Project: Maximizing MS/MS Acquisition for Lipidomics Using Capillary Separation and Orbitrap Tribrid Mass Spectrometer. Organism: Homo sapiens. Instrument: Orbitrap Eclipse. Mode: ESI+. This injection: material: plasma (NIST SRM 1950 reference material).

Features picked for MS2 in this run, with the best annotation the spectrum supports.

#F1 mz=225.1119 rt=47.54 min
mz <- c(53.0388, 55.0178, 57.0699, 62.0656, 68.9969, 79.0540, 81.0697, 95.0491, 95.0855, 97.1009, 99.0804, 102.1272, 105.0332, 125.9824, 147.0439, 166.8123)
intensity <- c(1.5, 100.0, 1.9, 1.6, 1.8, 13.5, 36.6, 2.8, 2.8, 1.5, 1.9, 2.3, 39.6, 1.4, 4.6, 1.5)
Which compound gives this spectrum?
Composition C12H17O4+; not identified further.

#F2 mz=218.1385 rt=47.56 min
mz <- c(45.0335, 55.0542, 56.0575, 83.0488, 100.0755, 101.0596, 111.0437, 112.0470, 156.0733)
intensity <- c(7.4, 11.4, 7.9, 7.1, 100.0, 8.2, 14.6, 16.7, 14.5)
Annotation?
Composition C10H20NO4+; not identified further.

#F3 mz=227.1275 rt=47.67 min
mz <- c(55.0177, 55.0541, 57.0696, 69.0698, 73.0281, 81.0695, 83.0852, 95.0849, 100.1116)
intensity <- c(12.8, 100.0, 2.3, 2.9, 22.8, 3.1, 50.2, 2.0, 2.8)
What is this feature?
Composition C12H19O4+; not identified further.

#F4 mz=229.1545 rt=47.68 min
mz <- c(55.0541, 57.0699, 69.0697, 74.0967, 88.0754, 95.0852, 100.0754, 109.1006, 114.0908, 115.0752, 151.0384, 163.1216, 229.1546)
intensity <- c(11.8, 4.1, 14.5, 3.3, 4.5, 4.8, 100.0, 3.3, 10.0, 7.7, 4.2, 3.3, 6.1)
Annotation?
Best ion formula, uncertain: C11H21N2O3+.

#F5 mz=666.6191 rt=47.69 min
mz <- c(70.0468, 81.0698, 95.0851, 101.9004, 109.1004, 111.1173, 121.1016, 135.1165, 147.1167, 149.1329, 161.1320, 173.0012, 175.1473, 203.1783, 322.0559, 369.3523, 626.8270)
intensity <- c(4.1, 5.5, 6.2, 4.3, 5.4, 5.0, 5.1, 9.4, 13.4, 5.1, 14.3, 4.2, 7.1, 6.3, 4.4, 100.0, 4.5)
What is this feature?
CE 18:2, C45H76O2, [M+NH4]+; cholesteryl ester by its class-specific fragments. The chain is known only by its carbons and double bonds.

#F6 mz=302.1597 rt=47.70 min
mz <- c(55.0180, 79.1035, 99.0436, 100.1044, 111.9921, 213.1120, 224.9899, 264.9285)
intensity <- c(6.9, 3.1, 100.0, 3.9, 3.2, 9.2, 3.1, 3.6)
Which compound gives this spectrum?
Ion C14H24NO6+, likely [M+NH4]+ of C14H20O6; structure open.

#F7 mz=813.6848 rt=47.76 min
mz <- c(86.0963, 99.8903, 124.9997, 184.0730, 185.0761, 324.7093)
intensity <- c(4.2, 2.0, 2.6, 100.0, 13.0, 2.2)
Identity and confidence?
sphingomyelin; SM 42:2;O2; C47H93N2O6P; [M+H]+.

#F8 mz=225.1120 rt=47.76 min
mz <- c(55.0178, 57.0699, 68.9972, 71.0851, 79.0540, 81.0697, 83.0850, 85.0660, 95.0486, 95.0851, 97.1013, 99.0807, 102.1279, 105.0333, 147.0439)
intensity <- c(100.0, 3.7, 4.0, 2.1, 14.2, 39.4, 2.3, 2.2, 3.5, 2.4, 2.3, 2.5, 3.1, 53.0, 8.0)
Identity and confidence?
Composition C12H17O4+; not identified further.

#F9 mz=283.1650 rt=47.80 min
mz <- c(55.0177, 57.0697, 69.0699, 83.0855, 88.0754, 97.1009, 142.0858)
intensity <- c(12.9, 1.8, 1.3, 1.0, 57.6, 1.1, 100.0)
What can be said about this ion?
Best ion formula, uncertain: C14H23N2O4+.

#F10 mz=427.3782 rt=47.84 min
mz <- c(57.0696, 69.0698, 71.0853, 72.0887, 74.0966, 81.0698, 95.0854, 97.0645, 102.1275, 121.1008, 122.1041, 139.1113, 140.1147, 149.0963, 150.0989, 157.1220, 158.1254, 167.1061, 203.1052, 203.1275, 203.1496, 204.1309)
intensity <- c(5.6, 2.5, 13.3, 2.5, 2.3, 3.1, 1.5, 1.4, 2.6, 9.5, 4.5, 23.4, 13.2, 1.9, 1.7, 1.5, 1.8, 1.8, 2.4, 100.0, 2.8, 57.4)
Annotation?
Ion C26H51O4+, likely [M+H]+ of C26H50O4; structure open.
Chance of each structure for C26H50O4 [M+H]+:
- bis (2ethylhexyl) sebacate, CCCCC(CC)COC(=O)CCCCCCCCC(=O)OCC(CC)CCCC 0.30
- Dioctyl sebacate, CCCCCCCCOC(=O)CCCCCCCCC(=O)OCCCCCCCC 0.18
- bis(6-methylheptyl) decanedioate, CC(C)CCCCCOC(=O)CCCCCCCCC(=O)OCCCCCC(C)C 0.05
- bis(2-ethylhexyl) 2-ethyloctanedioate, CCCCC(CC)COC(=O)CCCCCC(CC)C(=O)OCC(CC)CCCC 0.04
- something else 0.43

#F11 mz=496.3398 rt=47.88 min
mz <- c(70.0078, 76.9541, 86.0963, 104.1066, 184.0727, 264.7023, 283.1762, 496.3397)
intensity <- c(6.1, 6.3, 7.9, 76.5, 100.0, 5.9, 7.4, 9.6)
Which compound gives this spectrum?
Level 3: LPC 16:0 | C24H50NO7P | [M+H]+.

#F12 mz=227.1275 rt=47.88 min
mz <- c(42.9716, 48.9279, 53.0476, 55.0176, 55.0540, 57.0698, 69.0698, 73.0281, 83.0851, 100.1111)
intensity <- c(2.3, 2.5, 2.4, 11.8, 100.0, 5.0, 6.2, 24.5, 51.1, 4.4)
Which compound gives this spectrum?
Ion C12H19O4+, likely [M+H]+ of C12H18O4; structure open.
Chance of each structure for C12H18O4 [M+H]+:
- 1,6-Bis(acryloyloxy)hexane, C=CC(=O)OCCCCCCOC(=O)C=C 0.49
- (3-methyl-5-prop-2-enoyloxypentyl) prop-2-enoate, C=CC(=O)OCCC(C)CCOC(=O)C=C 0.07
- 2-prop-2-enoyloxyhexyl prop-2-enoate, C=CC(=O)OCC(CCCC)OC(=O)C=C 0.04
- 5-prop-2-enoyloxyhexyl prop-2-enoate, C=CC(=O)OCCCCC(C)OC(=O)C=C 0.04
- something else 0.36

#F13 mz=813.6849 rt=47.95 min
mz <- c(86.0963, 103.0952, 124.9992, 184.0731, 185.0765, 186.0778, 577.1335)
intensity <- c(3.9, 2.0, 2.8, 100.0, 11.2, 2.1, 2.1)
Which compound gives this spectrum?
Lipid: SM 42:2;O2 (C47H93N2O6P, [M+H]+). Only the total of carbons and double bonds is known.

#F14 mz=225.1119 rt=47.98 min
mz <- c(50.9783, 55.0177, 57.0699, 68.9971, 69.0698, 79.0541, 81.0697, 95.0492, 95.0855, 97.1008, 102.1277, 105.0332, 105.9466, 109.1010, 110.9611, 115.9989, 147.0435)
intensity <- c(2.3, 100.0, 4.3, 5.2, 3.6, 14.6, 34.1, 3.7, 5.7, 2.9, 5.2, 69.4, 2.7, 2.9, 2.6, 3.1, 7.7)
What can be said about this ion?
Composition C12H17O4+; not identified further.

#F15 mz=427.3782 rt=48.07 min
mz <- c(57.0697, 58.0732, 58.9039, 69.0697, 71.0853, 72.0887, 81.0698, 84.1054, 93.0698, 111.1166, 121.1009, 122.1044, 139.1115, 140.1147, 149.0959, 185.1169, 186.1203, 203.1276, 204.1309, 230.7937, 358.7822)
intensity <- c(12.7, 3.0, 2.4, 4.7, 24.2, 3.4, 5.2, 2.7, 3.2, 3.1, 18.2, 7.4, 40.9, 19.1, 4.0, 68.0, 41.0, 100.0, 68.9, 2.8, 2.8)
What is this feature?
Ion C26H51O4+, likely [M+H]+ of C26H50O4; structure open.
Chance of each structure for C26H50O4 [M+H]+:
- bis (2ethylhexyl) sebacate, CCCCC(CC)COC(=O)CCCCCCCCC(=O)OCC(CC)CCCC 0.10
- Dioctyl sebacate, CCCCCCCCOC(=O)CCCCCCCCC(=O)OCCCCCCCC 0.10
- bis(6-methylheptyl) decanedioate, CC(C)CCCCCOC(=O)CCCCCCCCC(=O)OCCCCCC(C)C 0.03
- something else 0.77

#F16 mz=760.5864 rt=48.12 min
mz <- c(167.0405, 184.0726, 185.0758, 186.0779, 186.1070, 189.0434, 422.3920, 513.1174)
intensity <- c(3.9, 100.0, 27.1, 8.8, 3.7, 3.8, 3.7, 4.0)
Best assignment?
[M+H]+ of PC 34:1, C42H82NO8P (rule-based lipid annotation).

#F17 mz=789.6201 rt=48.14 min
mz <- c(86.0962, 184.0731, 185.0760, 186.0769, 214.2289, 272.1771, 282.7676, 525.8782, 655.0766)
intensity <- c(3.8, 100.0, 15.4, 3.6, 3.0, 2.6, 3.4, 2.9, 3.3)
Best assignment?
No annotation.

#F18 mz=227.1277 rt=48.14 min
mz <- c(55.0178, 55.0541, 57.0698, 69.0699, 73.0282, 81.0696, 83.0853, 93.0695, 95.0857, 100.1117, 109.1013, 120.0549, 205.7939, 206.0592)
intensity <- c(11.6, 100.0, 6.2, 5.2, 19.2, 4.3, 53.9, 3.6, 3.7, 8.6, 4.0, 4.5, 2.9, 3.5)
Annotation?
Ion C12H19O4+, likely [M+H]+ of C12H18O4; structure open.
Chance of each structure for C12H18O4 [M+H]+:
- 1,6-Bis(acryloyloxy)hexane, C=CC(=O)OCCCCCCOC(=O)C=C 0.48
- (3-methyl-5-prop-2-enoyloxypentyl) prop-2-enoate, C=CC(=O)OCCC(C)CCOC(=O)C=C 0.07
- 2-prop-2-enoyloxyhexyl prop-2-enoate, C=CC(=O)OCC(CCCC)OC(=O)C=C 0.04
- 5-prop-2-enoyloxyhexyl prop-2-enoate, C=CC(=O)OCCCCC(C)OC(=O)C=C 0.04
- something else 0.37

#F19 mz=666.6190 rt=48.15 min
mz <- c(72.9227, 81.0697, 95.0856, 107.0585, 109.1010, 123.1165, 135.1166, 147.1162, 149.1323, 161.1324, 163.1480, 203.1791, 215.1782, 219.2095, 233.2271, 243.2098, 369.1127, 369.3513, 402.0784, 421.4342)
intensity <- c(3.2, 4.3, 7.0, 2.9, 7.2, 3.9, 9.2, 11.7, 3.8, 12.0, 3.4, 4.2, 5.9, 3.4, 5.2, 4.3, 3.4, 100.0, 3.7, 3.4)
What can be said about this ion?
Fragments are those of a cholesteryl ester. Mass fits CE 18:2, C45H76O2, as [M+NH4]+.

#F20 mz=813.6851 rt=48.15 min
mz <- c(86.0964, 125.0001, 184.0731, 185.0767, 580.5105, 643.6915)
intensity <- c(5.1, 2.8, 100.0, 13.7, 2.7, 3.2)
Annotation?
sphingomyelin; SM 42:2;O2; C47H93N2O6P; [M+H]+.

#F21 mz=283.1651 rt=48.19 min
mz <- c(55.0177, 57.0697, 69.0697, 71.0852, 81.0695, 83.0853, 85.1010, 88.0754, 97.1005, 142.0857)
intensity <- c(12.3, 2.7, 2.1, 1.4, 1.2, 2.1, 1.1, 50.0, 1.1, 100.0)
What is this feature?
Best ion formula, uncertain: C14H23N2O4+.

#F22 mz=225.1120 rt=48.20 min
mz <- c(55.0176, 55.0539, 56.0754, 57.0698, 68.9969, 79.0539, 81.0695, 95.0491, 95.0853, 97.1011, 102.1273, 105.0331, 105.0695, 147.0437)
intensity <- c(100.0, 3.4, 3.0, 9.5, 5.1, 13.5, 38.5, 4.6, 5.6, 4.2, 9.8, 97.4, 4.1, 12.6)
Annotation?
Composition C12H17O4+; not identified further.

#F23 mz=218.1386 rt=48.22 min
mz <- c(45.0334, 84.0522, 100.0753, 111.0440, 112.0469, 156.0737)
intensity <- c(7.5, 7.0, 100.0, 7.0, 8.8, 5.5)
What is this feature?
Composition C10H20NO4+; not identified further.

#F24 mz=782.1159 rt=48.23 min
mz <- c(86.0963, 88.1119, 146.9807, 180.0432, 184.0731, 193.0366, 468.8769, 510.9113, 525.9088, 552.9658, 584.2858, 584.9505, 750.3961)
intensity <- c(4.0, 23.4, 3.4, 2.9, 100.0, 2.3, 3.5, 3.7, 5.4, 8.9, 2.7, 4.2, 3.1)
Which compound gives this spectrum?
No annotation.

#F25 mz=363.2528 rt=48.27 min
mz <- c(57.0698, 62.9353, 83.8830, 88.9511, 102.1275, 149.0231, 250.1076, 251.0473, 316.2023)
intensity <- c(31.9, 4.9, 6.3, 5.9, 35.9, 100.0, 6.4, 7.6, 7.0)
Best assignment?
Composition C22H35O4+; not identified further. Likely class: Benzene and substituted derivatives.
Chance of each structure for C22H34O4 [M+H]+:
- Diisoheptyl phthalate, CC(C)CCCCOC(=O)c1ccccc1C(=O)OCCCCC(C)C 0.30
- Diheptyl phthalate, CCCCCCCOC(=O)c1ccccc1C(=O)OCCCCCCC 0.14
- 2-(12-methyltridecoxycarbonyl)benzoic acid, CC(C)CCCCCCCCCCCOC(=O)c1ccccc1C(=O)O 0.03
- something else 0.53
